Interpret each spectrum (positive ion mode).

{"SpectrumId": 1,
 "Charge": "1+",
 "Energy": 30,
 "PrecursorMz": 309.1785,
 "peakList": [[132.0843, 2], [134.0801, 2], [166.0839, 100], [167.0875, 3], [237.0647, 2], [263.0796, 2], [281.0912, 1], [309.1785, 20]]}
The ion is C14H26N2NaO4+. This ion alone may not settle the call. (p = 0.97). It comes off at 0.4 min.
Assigned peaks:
m/z 309.1785 precursor
m/z 166.0839 C7H13NNaO2+

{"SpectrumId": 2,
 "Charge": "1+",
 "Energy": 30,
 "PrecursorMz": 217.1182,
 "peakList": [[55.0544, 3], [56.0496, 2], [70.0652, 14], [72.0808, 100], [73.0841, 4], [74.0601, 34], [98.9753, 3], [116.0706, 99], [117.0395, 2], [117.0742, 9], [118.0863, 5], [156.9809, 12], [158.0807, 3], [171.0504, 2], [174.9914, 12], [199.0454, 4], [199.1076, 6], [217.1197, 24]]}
Likely formula C9H16N2O4 ([M+H]+, ion C9H17N2O4+). Likely class: Carboxylic acids and derivatives. (p = 0.98). It comes off at 0.4 min.
Candidates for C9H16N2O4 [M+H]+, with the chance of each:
H-thr-pro-oh, CC(O)C(N)C(=O)N1CCCC1C(=O)O (0.30)
something else (0.70)
Assigned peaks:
m/z 217.1197 precursor
m/z 199.1076 C9H15N2O3+
m/z 118.0863 C5H12NO2+
m/z 116.0706 C5H10NO2+
m/z 74.0601 C3H8NO+
m/z 72.0808 C4H10N+
m/z 70.0652 C4H8N+

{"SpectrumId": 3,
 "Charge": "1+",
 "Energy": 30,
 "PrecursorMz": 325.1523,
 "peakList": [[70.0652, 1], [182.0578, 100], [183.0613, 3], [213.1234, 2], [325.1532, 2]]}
The ion is C14H26KN2O4+. This ion alone may not settle the call. (p = 0.97). It comes off at 0.4 min.
Assigned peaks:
m/z 325.1532 precursor
m/z 182.0578 C7H13KNO2+

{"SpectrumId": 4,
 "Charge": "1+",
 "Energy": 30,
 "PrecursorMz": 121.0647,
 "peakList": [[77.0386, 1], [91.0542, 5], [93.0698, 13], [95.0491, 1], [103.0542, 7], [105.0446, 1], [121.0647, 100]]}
The ion is C8H9O+. (p = 1.00). It comes off at 0.4 min.
Assigned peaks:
m/z 121.0647 precursor
m/z 103.0542 C8H7+
m/z 95.0491 C6H7O+
m/z 93.0698 C7H9+
m/z 91.0542 C7H7+
m/z 77.0386 C6H5+

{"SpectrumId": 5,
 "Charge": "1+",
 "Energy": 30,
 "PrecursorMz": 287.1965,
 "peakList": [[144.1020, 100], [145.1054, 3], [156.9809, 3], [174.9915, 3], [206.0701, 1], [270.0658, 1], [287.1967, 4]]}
The ion is C14H27N2O4+. Likely class: Carboxylic acids and derivatives. (p = 0.98). It comes off at 0.4 min.
Assigned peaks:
m/z 287.1967 precursor
m/z 144.1020 C7H14NO2+

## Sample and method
Source: Medicago sativa (alfalfa silage)
Mass spectrometer: Thermo Orbitrap Exploris 120
Run details: treatment: no inoculation (water spray control); method: positive mode; material: alfalfa silage; sample source: CK Silage; factor: No inoculation
Data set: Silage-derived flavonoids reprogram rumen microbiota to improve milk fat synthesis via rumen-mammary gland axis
